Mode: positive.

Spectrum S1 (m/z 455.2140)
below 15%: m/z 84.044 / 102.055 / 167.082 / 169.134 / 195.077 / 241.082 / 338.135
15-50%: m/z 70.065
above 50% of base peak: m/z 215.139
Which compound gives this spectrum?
Assigned ions: 215.139 C10H19N2O3+, 70.065 C4H8N+. Ion C20H31N4O8+, likely [M+H]+ of C20H30N4O8; structure open. Eluted at 1.0 min.
Chance of each structure for C20H30N4O8 [M+H]+: CC(C)C(NC(=O)C1CCCN1C(=O)C(CCC(=O)O)NC(=O)C1CCC(=O)N1)C(=O)O (in silico), p=0.20 | something else, p=0.80

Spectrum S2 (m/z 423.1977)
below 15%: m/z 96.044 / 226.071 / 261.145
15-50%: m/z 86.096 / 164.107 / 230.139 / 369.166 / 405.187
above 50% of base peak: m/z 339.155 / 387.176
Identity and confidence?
Main product ions: 387.176 C17H27N2O8+, 339.155 C16H23N2O6+. Ion C17H31N2O10+, likely [M+H]+ of C17H30N2O10; structure open. Eluted at 1.0 min.
Chance of each structure for C17H30N2O10 [M+H]+: CC(C)CC(NCC(=O)C(O)C(O)C(O)CO)C(=O)NC(CCC(=O)O)C(=O)O (in silico), p=0.14 | N-Fructosyl isoleucylglutamate, CCC(C)C(NCC1(O)OCC(O)C(O)C1O)C(=O)NC(CCC(=O)O)C(=O)O, p=0.05 | CCC(C)C(NCC(=O)C(O)C(O)C(O)CO)C(=O)NC(CCC(=O)O)C(=O)O (in silico), p=0.03 | something else, p=0.78

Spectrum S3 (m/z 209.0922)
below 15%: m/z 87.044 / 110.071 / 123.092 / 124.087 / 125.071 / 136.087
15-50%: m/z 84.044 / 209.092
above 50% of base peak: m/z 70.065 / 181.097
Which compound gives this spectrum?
Peaks explained: 181.097 C9H13N2O2+, 125.071 C6H9N2O+, 84.044 C4H6NO+, 70.065 C4H8N+. The ion is C10H13N2O3+. Eluted at 1.0 min.
Chance of each structure: 1,7-diazatricyclo[7.3.0.03,7]dodecane-2,6,8-trione, O=C1C2CCC(=O)N2C(=O)C2CCCN12 as [M+H]+, p=0.21 | Cyclo(Pro-Glu), O=C(O)CCC1NC(=O)C2CCCN2C1=O as [M+H-H2O]+, p=0.10 | PyroGlu-Pro, O=C1CCC(C(=O)N2CCCC2C(=O)O)N1 as [M+H-H2O]+, p=0.06 | something else, p=0.63

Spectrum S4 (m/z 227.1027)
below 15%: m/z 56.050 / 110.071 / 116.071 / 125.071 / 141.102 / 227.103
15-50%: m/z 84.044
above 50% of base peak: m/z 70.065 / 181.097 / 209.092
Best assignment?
Peaks explained: 209.092 C10H13N2O3+, 181.097 C9H13N2O2+, 70.065 C4H8N+. The ion is C10H15N2O4+. Eluted at 1.0 min.

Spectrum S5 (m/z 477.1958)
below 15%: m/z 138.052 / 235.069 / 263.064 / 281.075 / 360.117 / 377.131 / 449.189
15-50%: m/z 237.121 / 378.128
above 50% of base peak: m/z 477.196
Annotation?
Fragments: 378.128 C15H21N3NaO7+, 263.064 C10H12N2NaO5+, 237.121 C10H18N2NaO3+. Ion C20H30N4NaO8+, likely [M+Na]+ of C20H30N4O8; structure open. Eluted at 1.0 min.
Chance of each structure for C20H30N4O8 [M+Na]+: CC(C)C(NC(=O)C1CCCN1C(=O)C(CCC(=O)O)NC(=O)C1CCC(=O)N1)C(=O)O (in silico), p=0.21 | something else, p=0.79

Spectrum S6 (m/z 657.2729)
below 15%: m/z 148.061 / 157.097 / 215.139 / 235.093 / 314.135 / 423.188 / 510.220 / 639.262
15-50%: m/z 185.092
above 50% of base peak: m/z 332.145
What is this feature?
Fragments: 332.145 C13H22N3O7+, 314.135 C13H20N3O6+, 185.092 C8H13N2O3+, 157.097 C7H13N2O2+. Ion C27H41N6O13+, likely [M+H]+ of C27H40N6O13; structure open. Eluted at 1.0 min.
Chance of each structure for C27H40N6O13 [M+H]+: CC(C)C(NC(=O)C(CC(=O)O)NC(=O)C1CCC(=O)N1)C(=O)N1CCCC1C(=O)NC(CO)C(=O)NC(CCC(=O)O)C(=O)O (in silico), p=0.22 | something else, p=0.78

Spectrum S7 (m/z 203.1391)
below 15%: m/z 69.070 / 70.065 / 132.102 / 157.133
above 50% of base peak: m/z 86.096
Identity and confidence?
Fragments: 132.102 C6H14NO2+, 86.096 C5H12N+. Ion C9H19N2O3+, likely [M+H]+ of C9H18N2O3; structure open. Eluted at 1.1 min.
Chance of each structure for C9H18N2O3 [M+H]+: Ala-Ile, CCC(C)C(NC(=O)C(C)N)C(=O)O, p=0.14 | Ala-Leu, CC(C)CC(NC(=O)C(C)N)C(=O)O, p=0.04 | something else, p=0.82

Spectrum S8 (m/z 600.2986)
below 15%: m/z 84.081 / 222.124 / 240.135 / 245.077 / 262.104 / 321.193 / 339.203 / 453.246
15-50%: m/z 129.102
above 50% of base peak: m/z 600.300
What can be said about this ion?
Main product ions: 339.203 C16H27N4O4+, 321.193 C16H25N4O3+, 240.135 C11H18N3O3+, 129.102 C6H13N2O+. Ion C25H42N7O10+, likely [M+H]+ of C25H41N7O10; structure open. Likely class: Peptidomimetics. Eluted at 1.1 min.
Chance of each structure for C25H41N7O10 [M+H]+: CC(C)C(NC(=O)C(CCCCN)NC(=O)C1CCC(=O)N1)C(=O)NC(CC(N)=O)C(=O)NC(CCC(=O)O)C(=O)O (in silico), p=0.13 | something else, p=0.87

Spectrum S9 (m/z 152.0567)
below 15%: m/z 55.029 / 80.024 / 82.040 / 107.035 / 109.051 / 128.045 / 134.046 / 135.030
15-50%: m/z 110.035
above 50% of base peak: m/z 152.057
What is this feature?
Main product ions: 135.030 C5H3N4O+, 110.035 C4H4N3O+, 109.051 C4H5N4+, 82.040 C3H4N3+, 80.024 C3H2N3+, 55.029 C2H3N2+. The ion is C5H6N5O+. Eluted at 1.1 min.

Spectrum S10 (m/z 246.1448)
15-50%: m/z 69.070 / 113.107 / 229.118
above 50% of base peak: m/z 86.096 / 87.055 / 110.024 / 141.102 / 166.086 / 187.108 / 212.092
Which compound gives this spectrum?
Fragments: 166.086 C9H12NO2+, 141.102 C7H13N2O+. Ion C10H20N3O4+, likely [M+H]+ of C10H19N3O4; structure open. Eluted at 1.1 min.
Chance of each structure for C10H19N3O4 [M+H]+: Asparaginyl-Isoleucine, CCC(C)C(NC(=O)C(N)CC(N)=O)C(=O)O, p=0.18 | Asn-Leu, CC(C)CC(NC(=O)C(N)CC(N)=O)C(=O)O, p=0.04 | something else, p=0.78

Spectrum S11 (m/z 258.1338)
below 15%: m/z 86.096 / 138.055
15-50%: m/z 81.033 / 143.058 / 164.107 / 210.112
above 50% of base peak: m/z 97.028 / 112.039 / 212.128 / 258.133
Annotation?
The ion is C12H20NO5+. Likely class: Carboxylic acids and derivatives. Eluted at 1.1 min.

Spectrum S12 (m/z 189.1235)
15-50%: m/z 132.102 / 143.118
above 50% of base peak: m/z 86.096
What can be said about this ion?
Assigned ions: 143.118 C7H15N2O+, 132.102 C6H14NO2+, 86.096 C5H12N+. The ion is C8H17N2O3+. Possibly formed in the source. Eluted at 1.1 min.

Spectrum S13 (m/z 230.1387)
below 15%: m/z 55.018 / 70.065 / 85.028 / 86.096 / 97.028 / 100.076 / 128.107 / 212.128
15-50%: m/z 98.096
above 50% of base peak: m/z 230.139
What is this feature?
Fragments: 100.076 C5H10NO+, 98.096 C6H12N+, 86.096 C5H12N+, 70.065 C4H8N+. The ion is C11H20NO4+. Eluted at 1.2 min.

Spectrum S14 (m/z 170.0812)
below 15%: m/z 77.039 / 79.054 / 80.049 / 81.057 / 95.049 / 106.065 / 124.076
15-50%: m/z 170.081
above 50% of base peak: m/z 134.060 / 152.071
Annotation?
Fragment formulas: 152.071 C8H10NO2+, 134.060 C8H8NO+, 79.054 C6H7+. [M+H]+ of pyridoxine (C8H11NO3); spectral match. C(O)c1cnc(C)c(O)c1CO. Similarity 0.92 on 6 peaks. Eluted at 1.2 min.

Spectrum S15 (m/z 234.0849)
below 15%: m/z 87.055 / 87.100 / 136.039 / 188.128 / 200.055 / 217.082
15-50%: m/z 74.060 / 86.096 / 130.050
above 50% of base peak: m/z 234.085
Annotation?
Ion C9H13N3NaO3+, likely [M+Na]+ of C9H13N3O3; structure open. Another ion of the same compound would help confirm this. Eluted at 1.2 min.

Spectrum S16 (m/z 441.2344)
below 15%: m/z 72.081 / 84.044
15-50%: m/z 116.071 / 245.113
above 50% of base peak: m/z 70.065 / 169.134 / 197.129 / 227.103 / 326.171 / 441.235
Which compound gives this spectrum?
Ion C20H33N4O7+, likely [M+H]+ of C20H32N4O7; structure open. Likely class: Polypeptides. Eluted at 1.2 min.
Chance of each structure for C20H32N4O7 [M+H]+: CC(C)C(NC(=O)C1CCCN1)C(=O)NC(CCC(=O)O)C(=O)N1CCCC1C(=O)O (in silico), p=0.22 | something else, p=0.78

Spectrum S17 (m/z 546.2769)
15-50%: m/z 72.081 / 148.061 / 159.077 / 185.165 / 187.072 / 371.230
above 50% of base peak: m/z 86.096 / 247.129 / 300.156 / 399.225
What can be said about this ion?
Fragments: 300.156 C13H22N3O5+, 247.129 C10H19N2O5+, 86.096 C5H12N+. Ion C23H40N5O10+, likely [M+H]+ of C23H39N5O10; structure open. Likely class: Carboxylic acids and derivatives. Eluted at 1.2 min.
Chance of each structure for C23H39N5O10 [M+H]+: CCC(C)C(NC(=O)C(CCC(=O)O)NC(=O)CN)C(=O)NC(C(=O)NC(CCC(=O)O)C(=O)O)C(C)C (in silico), p=0.13 | something else, p=0.87

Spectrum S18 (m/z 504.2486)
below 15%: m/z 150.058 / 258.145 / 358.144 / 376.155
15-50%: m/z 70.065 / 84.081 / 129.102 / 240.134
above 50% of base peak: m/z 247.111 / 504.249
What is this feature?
Fragments: 258.145 C11H20N3O4+, 240.134 C11H18N3O3+, 150.058 C5H12NO2S+, 129.102 C6H13N2O+, 84.081 C5H10N+, 70.065 C4H8N+. Ion C21H38N5O7S+, likely [M+H]+ of C21H37N5O7S; structure open. Eluted at 1.2 min.
Chance of each structure for C21H37N5O7S [M+H]+: CSCCC(NC(=O)C1CCCN1C(=O)C(CCC(=O)O)NC(=O)C(N)CCCCN)C(=O)O (in silico), p=0.22 | something else, p=0.78

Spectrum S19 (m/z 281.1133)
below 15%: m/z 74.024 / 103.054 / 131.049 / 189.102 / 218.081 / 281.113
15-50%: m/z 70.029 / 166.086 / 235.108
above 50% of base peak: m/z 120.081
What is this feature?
Assigned ions: 235.108 C12H15N2O3+, 166.086 C9H12NO2+, 131.049 C9H7O+, 120.081 C8H10N+, 103.054 C8H7+, 70.029 C3H4NO+. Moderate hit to Asp-Phe, NC(CC(=O)O)C(O)=NC(Cc1ccccc1)C(=O)O; C13H16N2O5 as [M+H]+. The formula is firmer than the structure. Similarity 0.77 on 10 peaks. Eluted at 1.2 min.

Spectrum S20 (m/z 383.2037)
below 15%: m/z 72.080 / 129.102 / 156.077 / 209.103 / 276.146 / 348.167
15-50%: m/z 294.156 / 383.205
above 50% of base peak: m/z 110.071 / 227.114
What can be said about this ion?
Assigned ions: 294.156 C13H20N5O3+, 227.114 C9H15N4O3+, 110.071 C5H8N3+. Ion C16H27N6O5+, likely [M+H]+ of C16H26N6O5; structure open. Eluted at 1.2 min.
Chance of each structure for C16H26N6O5 [M+H]+: CC(NC(=O)C(Cc1cnc[nH]1)NC(=O)C(NC(=O)CN)C(C)C)C(=O)O (in silico), p=0.15 | something else, p=0.85

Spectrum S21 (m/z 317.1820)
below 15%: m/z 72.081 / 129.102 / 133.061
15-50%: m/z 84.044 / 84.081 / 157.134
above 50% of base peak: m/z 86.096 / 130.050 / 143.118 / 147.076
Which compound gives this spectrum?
Main product ions: 157.134 C8H17N2O+, 147.076 C5H11N2O3+, 143.118 C7H15N2O+, 130.050 C5H8NO3+, 86.096 C5H12N+, 84.044 C4H6NO+. Ion C13H25N4O5+, likely [M+H]+ of C13H24N4O5; structure open. Eluted at 1.3 min.
Chance of each structure for C13H24N4O5 [M+H]+: Gly-Leu-Gln, CC(C)CC(NC(=O)CN)C(=O)NC(CCC(N)=O)C(=O)O, p=0.17 | Gly-Ile-Gln, CCC(C)C(NC(=O)CN)C(=O)NC(CCC(N)=O)C(=O)O, p=0.12 | something else, p=0.71

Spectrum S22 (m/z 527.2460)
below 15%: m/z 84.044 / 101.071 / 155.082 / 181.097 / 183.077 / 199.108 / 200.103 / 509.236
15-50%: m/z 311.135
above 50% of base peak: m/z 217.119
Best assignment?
Assigned ions: 311.135 C13H19N4O5+, 101.071 C4H9N2O+, 84.044 C4H6NO+. Ion C22H35N6O9+, likely [M+H]+ of C22H34N6O9; structure open. Likely class: Polypeptides. Eluted at 1.3 min.
Chance of each structure for C22H34N6O9 [M+H]+: CC(NC(=O)C1CCC(=O)N1)C(=O)NC(CCC(N)=O)C(=O)N1CCCC1C(=O)NC(C(=O)O)C(C)O (in silico), p=0.18 | something else, p=0.82

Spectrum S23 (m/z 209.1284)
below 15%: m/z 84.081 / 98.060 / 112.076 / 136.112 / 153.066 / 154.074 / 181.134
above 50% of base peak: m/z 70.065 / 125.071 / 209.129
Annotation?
Fragment formulas: 181.134 C10H17N2O+, 125.071 C6H9N2O+, 84.081 C5H10N+, 70.065 C4H8N+. The ion is C11H17N2O2+. Likely class: Carboxylic acids and derivatives. Eluted at 1.3 min.

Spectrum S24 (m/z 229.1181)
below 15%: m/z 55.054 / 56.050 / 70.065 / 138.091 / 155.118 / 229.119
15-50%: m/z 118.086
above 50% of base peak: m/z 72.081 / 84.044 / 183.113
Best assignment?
Assigned ions: 183.113 C9H15N2O2+, 84.044 C4H6NO+, 72.081 C4H10N+. The ion is C10H17N2O4+. Eluted at 1.3 min.

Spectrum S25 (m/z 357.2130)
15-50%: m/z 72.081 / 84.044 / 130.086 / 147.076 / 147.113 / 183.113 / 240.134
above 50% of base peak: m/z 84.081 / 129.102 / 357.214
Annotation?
Fragments: 183.113 C9H15N2O2+, 129.102 C6H13N2O+, 84.081 C5H10N+. Level 3: related to the [M+H]+ ion of PyroGlu-Pro-Lys, NCCCCC(NC(=O)C1CCCN1C(=O)C1CCC(=O)N1)C(=O)O, with +H2 (+2.0157 Da). Formula C16H28N4O5, [M+H]+. Treat the relationship as a lead only. Eluted at 1.3 min.

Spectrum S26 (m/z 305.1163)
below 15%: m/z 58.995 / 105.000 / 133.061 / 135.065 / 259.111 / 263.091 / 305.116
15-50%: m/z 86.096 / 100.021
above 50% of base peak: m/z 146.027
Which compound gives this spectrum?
Assigned ions: 259.111 C11H19N2O3S+, 146.027 C5H8NO2S+, 105.000 C3H5O2S+, 100.021 C4H6NS+, 86.096 C5H12N+, 58.995 C2H3S+. Ion C12H21N2O5S+, likely [M+H]+ of C12H20N2O5S; structure open. Likely class: Carboxylic acids and derivatives. Eluted at 1.3 min.

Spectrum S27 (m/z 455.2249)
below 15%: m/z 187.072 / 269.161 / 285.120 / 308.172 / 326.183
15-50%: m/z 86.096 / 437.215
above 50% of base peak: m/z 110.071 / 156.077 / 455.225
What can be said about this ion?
Fragments: 437.215 C19H29N6O6+, 156.077 C6H10N3O2+, 110.071 C5H8N3+, 86.096 C5H12N+. Ion C19H31N6O7+, likely [M+H]+ of C19H30N6O7; structure open. Eluted at 1.3 min.
Chance of each structure for C19H30N6O7 [M+H]+: CCC(C)C(NC(=O)CNC(=O)C(N)CCC(=O)O)C(=O)NC(Cc1cnc[nH]1)C(=O)O (in silico), p=0.12 | CC(C)CC(NC(=O)CNC(=O)C(N)CCC(=O)O)C(=O)NC(Cc1cnc[nH]1)C(=O)O (in silico), p=0.04 | something else, p=0.84

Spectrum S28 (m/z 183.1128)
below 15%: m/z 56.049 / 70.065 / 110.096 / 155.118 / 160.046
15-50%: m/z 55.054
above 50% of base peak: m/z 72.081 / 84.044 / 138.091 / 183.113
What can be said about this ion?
Assigned ions: 138.091 C8H12NO+, 84.044 C4H6NO+, 72.081 C4H10N+. The ion is C9H15N2O2+. Likely class: Carboxylic acids and derivatives. Eluted at 1.3 min.

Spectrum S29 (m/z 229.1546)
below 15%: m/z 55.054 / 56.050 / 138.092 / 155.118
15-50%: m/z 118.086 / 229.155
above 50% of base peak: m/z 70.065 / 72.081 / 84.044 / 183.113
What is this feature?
Peaks explained: 84.044 C4H6NO+, 70.065 C4H8N+. Ion C11H21N2O3+, likely [M+H]+ of C11H20N2O3; structure open. Likely class: Carboxylic acids and derivatives. Eluted at 1.4 min.

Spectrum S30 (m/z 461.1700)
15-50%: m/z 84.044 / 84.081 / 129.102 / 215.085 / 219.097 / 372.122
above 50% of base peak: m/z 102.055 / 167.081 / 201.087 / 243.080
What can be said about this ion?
Ion C18H29N4O8S+, likely [M+H]+ of C18H28N4O8S; structure open. Eluted at 1.4 min.
Chance of each structure: CSCCC(NC(=O)C1CCC(=O)N1)C(=O)NC(CCC(=O)O)C(=O)NC(C)C(=O)O as [M+H]+ (in silico), p=0.17 | CSCCC(NC(=O)C(N)CCC(=O)O)C(=O)NC(CCC(=O)O)C(=O)NC(C)C(=O)O as [M+H-H2O]+ (in silico), p=0.03 | something else, p=0.80

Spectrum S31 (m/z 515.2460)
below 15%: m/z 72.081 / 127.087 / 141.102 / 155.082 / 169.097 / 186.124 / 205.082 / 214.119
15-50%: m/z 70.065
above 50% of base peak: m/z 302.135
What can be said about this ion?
Assigned ions: 302.135 C12H20N3O6+, 155.082 C7H11N2O2+, 70.065 C4H8N+. Ion C21H35N6O9+, likely [M+H]+ of C21H34N6O9; structure open. Likely class: Carboxylic acids and derivatives. Eluted at 1.4 min.
Chance of each structure for C21H34N6O9 [M+H]+: CC(C)C(NC(=O)C(N)CC(N)=O)C(=O)N1CCCC1C(=O)NCC(=O)NC(CCC(=O)O)C(=O)O (in silico), p=0.21 | something else, p=0.79

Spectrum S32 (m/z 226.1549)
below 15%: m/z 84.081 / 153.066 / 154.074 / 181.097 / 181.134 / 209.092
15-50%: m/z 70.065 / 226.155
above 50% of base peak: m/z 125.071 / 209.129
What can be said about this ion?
Ion C11H20N3O2+, likely [M+H]+ of C11H19N3O2; structure open. Likely class: Carboxylic acids and derivatives. Eluted at 1.4 min.
Chance of each structure for C11H19N3O2 [M+H]+: NCCCCC1NC(=O)C2CCCN2C1=O, p=0.30 | something else, p=0.70

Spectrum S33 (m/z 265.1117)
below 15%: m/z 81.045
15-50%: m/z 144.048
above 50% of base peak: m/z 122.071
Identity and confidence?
Assigned ions: 144.048 C6H10NOS+, 122.071 C6H8N3+. C12H17N4OS, seen as [M]+. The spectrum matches Thiamine, Cc1ncc(C[n+]2csc(CCO)c2C)c(=N)[nH]1 (MSI level 2). Eluted at 1.4 min.

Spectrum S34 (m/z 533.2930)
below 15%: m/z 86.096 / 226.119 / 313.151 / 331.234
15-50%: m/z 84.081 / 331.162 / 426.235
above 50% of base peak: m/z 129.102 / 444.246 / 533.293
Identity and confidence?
Main product ions: 444.246 C19H34N5O7+, 129.102 C6H13N2O+. Ion C22H41N6O9+, likely [M+H]+ of C22H40N6O9; structure open. Eluted at 1.4 min.

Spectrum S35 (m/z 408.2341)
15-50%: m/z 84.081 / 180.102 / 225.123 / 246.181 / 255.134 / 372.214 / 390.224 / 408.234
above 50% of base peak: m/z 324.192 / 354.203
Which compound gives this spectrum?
Fragment formulas: 372.214 C17H30N3O6+, 354.203 C17H28N3O5+, 324.192 C16H26N3O4+, 246.181 C11H24N3O3+, 180.102 C10H14NO2+, 84.081 C5H10N+. Ion C17H34N3O8+, likely [M+H]+ of C17H33N3O8; structure open. Eluted at 1.4 min.

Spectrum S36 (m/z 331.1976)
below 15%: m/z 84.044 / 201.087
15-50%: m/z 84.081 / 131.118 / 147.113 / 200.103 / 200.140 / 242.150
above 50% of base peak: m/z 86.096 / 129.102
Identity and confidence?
Fragments: 242.150 C11H20N3O3+, 200.103 C8H14N3O3+, 131.118 C6H15N2O+, 129.102 C6H13N2O+, 86.096 C5H12N+, 84.081 C5H10N+. Ion C14H27N4O5+, likely [M+H]+ of C14H26N4O5; structure open. Eluted at 1.4 min.

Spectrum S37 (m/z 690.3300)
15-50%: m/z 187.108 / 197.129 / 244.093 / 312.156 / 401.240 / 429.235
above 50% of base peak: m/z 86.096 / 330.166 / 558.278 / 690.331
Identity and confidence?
Assigned ions: 197.129 C10H17N2O2+, 187.108 C8H15N2O3+, 86.096 C5H12N+. Ion C28H48N7O13+, likely [M+H]+ of C28H47N7O13; structure open. Eluted at 1.5 min.

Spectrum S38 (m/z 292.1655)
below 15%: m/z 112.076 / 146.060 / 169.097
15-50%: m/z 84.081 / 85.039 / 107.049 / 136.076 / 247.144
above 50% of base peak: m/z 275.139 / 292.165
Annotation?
Assigned ions: 275.139 C15H19N2O3+, 247.144 C14H19N2O2+, 136.076 C8H10NO+, 107.049 C7H7O+, 85.039 C3H5N2O+, 84.081 C5H10N+. The ion is C15H22N3O3+. Eluted at 1.5 min.

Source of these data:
Source: Bifidobacterium longum
MS platform: Orbitrap Fusion Lumos
Preparation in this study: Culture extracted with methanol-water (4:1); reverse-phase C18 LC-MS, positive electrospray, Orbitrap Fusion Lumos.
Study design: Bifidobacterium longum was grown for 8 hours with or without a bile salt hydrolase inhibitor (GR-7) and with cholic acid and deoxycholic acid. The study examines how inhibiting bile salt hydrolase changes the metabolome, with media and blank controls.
Sample: material: culture; treatment: GR-7 (bile salt hydrolase inhibitor) with cholic acid and deoxycholic acid; time: 8 hours; extract: methanol-water (4:1); method: C18 reverse phase, positive ESI, Orbitrap Fusion Lumos
Data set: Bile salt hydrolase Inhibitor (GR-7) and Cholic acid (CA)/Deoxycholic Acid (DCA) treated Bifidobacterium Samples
